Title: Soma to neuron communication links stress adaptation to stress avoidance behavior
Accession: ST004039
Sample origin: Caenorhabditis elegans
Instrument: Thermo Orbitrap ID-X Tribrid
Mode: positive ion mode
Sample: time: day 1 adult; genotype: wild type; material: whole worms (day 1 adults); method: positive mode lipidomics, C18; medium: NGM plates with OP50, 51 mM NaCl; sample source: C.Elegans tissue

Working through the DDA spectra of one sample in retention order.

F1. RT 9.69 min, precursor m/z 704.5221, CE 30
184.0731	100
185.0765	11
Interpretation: C38H75NO8P+; most likely C38H74NO8P as [M+H]+. No structure assigned.
Fragment ions: 184.0731 C5H15NO4P+

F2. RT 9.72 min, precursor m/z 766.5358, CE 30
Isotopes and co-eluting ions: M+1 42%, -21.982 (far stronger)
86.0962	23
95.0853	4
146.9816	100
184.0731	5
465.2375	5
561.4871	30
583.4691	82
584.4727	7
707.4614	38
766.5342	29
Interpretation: C41H78NNaO8P+; most likely C41H78NO8P as [M+Na]+. No structure assigned. Likely class: Glycerophospholipids.
Fragment ions: 766.5342 C41H78NNaO8P+ (precursor); 707.4614 C38H69NaO8P+ loss of C3H9N; 561.4871 C36H65O4+; 465.2375 C23H39NaO6P+; 146.9816 C2H5NaO4P+; 95.0853 C7H11+; 86.0962 C5H12N+

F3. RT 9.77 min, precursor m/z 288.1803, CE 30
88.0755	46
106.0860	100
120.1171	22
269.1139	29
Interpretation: Composition C14H26NO5+; not identified further.
Fragment ions: 106.0860 C4H12NO2+; 88.0755 C4H10NO+

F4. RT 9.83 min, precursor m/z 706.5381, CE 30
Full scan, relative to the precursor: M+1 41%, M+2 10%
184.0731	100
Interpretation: C38H77NO8P+; most likely C38H76NO8P as [M+H]+. No structure assigned. Likely class: Glycerophospholipids.
Fragment ions: 184.0731 C5H15NO4P+

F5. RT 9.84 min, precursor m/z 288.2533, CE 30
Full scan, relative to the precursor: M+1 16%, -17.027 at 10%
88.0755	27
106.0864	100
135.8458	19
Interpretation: Composition C16H34NO3+; not identified further.
Fragment ions: 106.0864 C4H12NO2+; 88.0755 C4H10NO+
Possible structures for C16H33NO3 [M+H]+ (probability): Lauryl diethanolamide, CCCCCCCCCCCC(=O)N(CCO)CCO (0.32); none of these (0.68)

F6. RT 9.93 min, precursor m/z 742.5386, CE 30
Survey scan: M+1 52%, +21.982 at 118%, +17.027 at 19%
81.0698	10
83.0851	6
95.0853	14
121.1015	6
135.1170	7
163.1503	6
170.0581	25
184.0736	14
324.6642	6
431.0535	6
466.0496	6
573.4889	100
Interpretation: C41H77NO8P+; most likely C41H76NO8P as [M+H]+. No structure assigned. Likely class: Glycerophospholipids.
Fragment ions: 573.4889 C40H63NO+•; 184.0736 C5H15NO4P+; 170.0581 C4H13NO4P+; 135.1170 C10H15+; 121.1015 C9H13+; 95.0853 C7H11+; 83.0851 C6H11+; 81.0698 C6H9+

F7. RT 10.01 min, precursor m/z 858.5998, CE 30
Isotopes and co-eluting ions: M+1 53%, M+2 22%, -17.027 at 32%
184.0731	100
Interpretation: C50H85NO8P+; most likely C50H84NO8P as [M+H]+. No structure assigned. Likely class: Glycerophospholipids.
Fragment ions: 184.0731 C5H15NO4P+

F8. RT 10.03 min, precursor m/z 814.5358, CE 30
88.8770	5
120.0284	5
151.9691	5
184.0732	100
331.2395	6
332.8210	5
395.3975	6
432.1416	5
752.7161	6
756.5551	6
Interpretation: Composition C45H78NNaO8P+; not identified further. Likely class: Glycerophospholipids. Another ion of the same compound would help confirm this.
Fragment ions: 120.0284 C3H6NO4+

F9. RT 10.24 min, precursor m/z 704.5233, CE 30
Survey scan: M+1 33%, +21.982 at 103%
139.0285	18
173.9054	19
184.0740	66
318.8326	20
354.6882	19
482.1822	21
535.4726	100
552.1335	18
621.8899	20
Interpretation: phosphatidylcholine; PC 30:1; C38H74NO8P; [M+H]+. Sum composition; the individual chains are not resolved.

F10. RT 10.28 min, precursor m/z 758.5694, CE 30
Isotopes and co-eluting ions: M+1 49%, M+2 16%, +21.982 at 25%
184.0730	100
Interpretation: Fragments are those of a phosphatidylcholine. Mass fits PC 34:2, C42H80NO8P, as [M+H]+.
Fragment ions: 184.0730 C5H15NO4P+

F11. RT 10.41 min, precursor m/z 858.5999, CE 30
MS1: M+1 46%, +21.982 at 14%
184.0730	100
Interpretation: PC 42:8, C50H84NO8P, [M+H]+; phosphatidylcholine by its class-specific fragments. Sum composition; the individual chains are not resolved.
Fragment ions: 184.0730 C5H15NO4P+

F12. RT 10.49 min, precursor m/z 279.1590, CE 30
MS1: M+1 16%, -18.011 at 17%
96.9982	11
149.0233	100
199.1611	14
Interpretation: Composition C16H23O4+; not identified further. Likely class: Benzene and substituted derivatives.
Fragment ions: 149.0233 C8H5O3+
Possible structures for C16H22O4 [M+H]+ (probability): Dibutyl phthalate, CCCCOC(=O)c1ccccc1C(=O)OCCCC (0.26); Diisobutyl phthalate, CC(C)COC(=O)c1ccccc1C(=O)OCC(C)C (0.04); Octyl hydrogen phthalate, CCCCCCCCOC(=O)c1ccccc1C(=O)O (0.04); none of these (0.66)

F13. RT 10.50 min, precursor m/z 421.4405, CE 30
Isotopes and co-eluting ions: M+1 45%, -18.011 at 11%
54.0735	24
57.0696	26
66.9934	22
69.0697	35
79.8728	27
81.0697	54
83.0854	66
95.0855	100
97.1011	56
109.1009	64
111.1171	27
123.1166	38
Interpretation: Composition C29H57O+; not identified further.
Fragment ions: 123.1166 C9H15+; 111.1171 C8H15+; 109.1009 C8H13+; 97.1011 C7H13+; 95.0855 C7H11+; 83.0854 C6H11+; 81.0697 C6H9+; 69.0697 C5H9+; 57.0696 C4H9+
Possible structures for C29H56O [M+H]+ (probability): nonacosa-20,23-dien-11-ol, CCCCCC=CCC=CCCCCCCCCC(O)CCCCCCCCCC (0.20); nonacosa-20,23-dien-10-ol, CCCCCC=CCC=CCCCCCCCCCC(O)CCCCCCCCC (0.15); cyclononacosanone, O=C1CCCCCCCCCCCCCCCCCCCCCCCCCCCC1 (0.04); none of these (0.61)

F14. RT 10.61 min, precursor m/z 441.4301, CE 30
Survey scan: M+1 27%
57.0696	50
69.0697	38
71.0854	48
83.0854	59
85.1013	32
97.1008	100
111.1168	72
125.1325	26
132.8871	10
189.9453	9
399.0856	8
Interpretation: Composition C28H57O3+; not identified further.
Fragment ions: 125.1325 C9H17+; 111.1168 C8H15+; 97.1008 C7H13+; 85.1013 C6H13+; 83.0854 C6H11+; 71.0854 C5H11+; 69.0697 C5H9+; 57.0696 C4H9+

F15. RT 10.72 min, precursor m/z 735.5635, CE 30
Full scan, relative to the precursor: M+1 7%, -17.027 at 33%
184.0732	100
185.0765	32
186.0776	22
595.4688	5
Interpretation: Composition C39H80N2O8P+; not identified further. Another ion of the same compound would help confirm this.
Fragment ions: 595.4688 C32H68O7P+; 184.0732 C5H15NO4P+

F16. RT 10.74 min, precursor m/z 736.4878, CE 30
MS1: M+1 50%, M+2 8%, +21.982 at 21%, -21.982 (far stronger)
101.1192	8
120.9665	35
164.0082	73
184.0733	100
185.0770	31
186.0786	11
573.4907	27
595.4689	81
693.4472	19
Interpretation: Composition C39H72NNaO8P+; not identified further. Likely class: Glycerophospholipids.
Fragment ions: 693.4472 C37H67NaO8P+ loss of C2H5N; 164.0082 C2H8NNaO4P+

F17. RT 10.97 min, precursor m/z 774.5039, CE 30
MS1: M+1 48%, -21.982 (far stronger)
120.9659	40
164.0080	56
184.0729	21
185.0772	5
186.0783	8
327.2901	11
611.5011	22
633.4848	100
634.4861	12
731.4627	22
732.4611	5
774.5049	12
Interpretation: Composition C42H74NNaO8P+; not identified further. Likely class: Glycerophospholipids.
Fragment ions: 774.5049 C42H74NNaO8P+ (precursor); 731.4627 C40H69NaO8P+ loss of C2H5N; 164.0080 C2H8NNaO4P+

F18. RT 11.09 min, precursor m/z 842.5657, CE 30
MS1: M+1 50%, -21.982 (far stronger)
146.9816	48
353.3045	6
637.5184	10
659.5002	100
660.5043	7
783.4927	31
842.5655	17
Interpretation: C47H82NNaO8P+; most likely C47H82NO8P as [M+Na]+. No structure assigned. Likely class: Glycerophospholipids.
Fragment ions: 842.5655 C47H82NNaO8P+ (precursor); 783.4927 C44H73NaO8P+ loss of C3H9N; 637.5184 C42H69O4+; 353.3045 C22H41O3+; 146.9816 C2H5NaO4P+

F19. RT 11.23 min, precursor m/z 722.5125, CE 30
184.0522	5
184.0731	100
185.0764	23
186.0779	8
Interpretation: Composition C41H73NO7P+; not identified further. Likely class: Glycerophospholipids.
Fragment ions: 184.0731 C5H15NO4P+

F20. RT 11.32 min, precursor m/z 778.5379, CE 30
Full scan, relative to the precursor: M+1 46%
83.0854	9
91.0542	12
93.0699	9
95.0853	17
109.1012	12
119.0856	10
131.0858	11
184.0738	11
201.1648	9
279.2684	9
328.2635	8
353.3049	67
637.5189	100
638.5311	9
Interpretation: Composition C44H77NO8P+; not identified further.
Fragment ions: 637.5189 C42H69O4+; 353.3049 C22H41O3+; 328.2635 C22H34NO+; 279.2684 C19H35O+; 184.0738 C5H15NO4P+; 131.0858 C10H11+; 119.0856 C9H11+; 109.1012 C8H13+; 95.0853 C7H11+; 93.0699 C7H9+; 91.0542 C7H7+; 83.0854 C6H11+

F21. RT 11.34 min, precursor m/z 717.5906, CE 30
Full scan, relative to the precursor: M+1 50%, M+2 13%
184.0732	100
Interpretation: Lipid SM 35:1;O2 (C40H81N2O6P, [M+H]+); chains and positions are not fixed.
Fragment ions: 184.0732 C5H15NO4P+

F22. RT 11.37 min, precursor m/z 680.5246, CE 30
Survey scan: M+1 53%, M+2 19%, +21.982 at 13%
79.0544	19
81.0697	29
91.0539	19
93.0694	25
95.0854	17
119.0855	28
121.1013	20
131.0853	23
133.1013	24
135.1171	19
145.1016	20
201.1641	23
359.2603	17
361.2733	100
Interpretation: Tentative composition C43H70NO5+.
Fragment ions: 361.2733 C23H37O3+; 359.2603 C26H33N+•; 201.1641 C15H21+; 145.1016 C11H13+; 135.1171 C10H15+; 133.1013 C10H13+; 131.0853 C10H11+; 121.1013 C9H13+; 119.0855 C9H11+; 95.0854 C7H11+; 93.0694 C7H9+; 91.0539 C7H7+; 81.0697 C6H9+; 79.0544 C6H7+

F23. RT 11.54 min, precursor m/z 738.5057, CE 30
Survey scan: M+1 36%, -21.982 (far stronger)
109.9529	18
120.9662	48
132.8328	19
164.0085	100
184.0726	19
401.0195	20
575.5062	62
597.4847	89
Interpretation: Composition C39H74NNaO8P+; not identified further. Likely class: Glycerophospholipids.
Fragment ions: 164.0085 C2H8NNaO4P+

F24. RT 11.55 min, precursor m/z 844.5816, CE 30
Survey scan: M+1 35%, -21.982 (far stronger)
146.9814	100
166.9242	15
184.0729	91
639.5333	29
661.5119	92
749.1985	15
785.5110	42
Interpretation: Composition C47H84NNaO8P+; not identified further. Likely class: Glycerophospholipids.
Fragment ions: 661.5119 C35H75NaO7P+; 639.5333 C42H71O4+; 146.9814 C2H5NaO4P+

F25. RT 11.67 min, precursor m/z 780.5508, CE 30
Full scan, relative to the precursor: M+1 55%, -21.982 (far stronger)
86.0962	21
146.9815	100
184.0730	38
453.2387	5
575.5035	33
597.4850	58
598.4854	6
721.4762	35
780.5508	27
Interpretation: Composition C42H80NNaO8P+; not identified further.
Fragment ions: 780.5508 C42H80NNaO8P+ (precursor); 721.4762 C39H71NaO8P+ loss of C3H9N; 575.5035 C37H67O4+; 146.9815 C2H5NaO4P+; 86.0962 C5H12N+

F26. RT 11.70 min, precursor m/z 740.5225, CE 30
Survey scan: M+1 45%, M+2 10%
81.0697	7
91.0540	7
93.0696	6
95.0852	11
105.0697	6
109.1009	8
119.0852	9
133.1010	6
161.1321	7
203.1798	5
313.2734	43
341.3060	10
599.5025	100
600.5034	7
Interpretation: phosphatidylethanolamine; PE 36:4; C41H74NO8P; [M+H]+. Sum composition; the individual chains are not resolved.
Fragment ions: 599.5025 C39H67O4+; 313.2734 C19H37O3+; 203.1798 C15H23+; 161.1321 C12H17+; 133.1010 C10H13+; 119.0852 C9H11+; 109.1009 C8H13+; 105.0697 C8H9+; 95.0852 C7H11+; 93.0696 C7H9+; 91.0540 C7H7+; 81.0697 C6H9+

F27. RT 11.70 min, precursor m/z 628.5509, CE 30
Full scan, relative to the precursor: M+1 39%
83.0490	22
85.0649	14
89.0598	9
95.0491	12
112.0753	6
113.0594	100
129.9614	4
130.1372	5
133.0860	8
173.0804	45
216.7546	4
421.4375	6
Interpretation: Tentative composition C37H74NO6+.
Fragment ions: 173.0804 C8H13O4+; 113.0594 C6H9O2+; 95.0491 C6H7O+; 85.0649 C5H9O+; 83.0490 C5H7O+

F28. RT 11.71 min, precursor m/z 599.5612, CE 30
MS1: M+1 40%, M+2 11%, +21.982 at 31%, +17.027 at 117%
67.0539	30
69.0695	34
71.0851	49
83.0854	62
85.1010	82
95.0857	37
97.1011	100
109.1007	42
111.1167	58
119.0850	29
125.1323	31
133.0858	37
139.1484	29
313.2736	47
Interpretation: C37H75O5+; most likely C37H74O5 as [M+H]+. No structure assigned.
Fragment ions: 313.2736 C19H37O3+; 139.1484 C10H19+; 125.1323 C9H17+; 119.0850 C9H11+; 111.1167 C8H15+; 109.1007 C8H13+; 97.1011 C7H13+; 95.0857 C7H11+; 85.1010 C6H13+; 83.0854 C6H11+; 71.0851 C5H11+; 69.0695 C5H9+; 67.0539 C5H7+

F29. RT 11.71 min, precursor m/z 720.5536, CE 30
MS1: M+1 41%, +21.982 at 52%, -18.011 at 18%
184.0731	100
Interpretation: phosphatidylcholine; PC 31:0; C39H78NO8P; [M+H]+. Sum composition; the individual chains are not resolved.
Fragment ions: 184.0731 C5H15NO4P+

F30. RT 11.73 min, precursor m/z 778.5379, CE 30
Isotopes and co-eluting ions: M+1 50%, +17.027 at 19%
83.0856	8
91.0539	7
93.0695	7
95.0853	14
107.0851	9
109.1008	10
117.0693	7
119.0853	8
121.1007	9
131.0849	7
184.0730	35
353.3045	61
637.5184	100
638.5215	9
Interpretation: Composition C44H77NO8P+; not identified further. Likely class: Glycerophospholipids.
Fragment ions: 637.5184 C42H69O4+; 353.3045 C22H41O3+; 184.0730 C5H15NO4P+; 131.0849 C10H11+; 121.1007 C9H13+; 119.0853 C9H11+; 117.0693 C9H9+; 109.1008 C8H13+; 107.0851 C8H11+; 95.0853 C7H11+; 93.0695 C7H9+; 91.0539 C7H7+; 83.0856 C6H11+
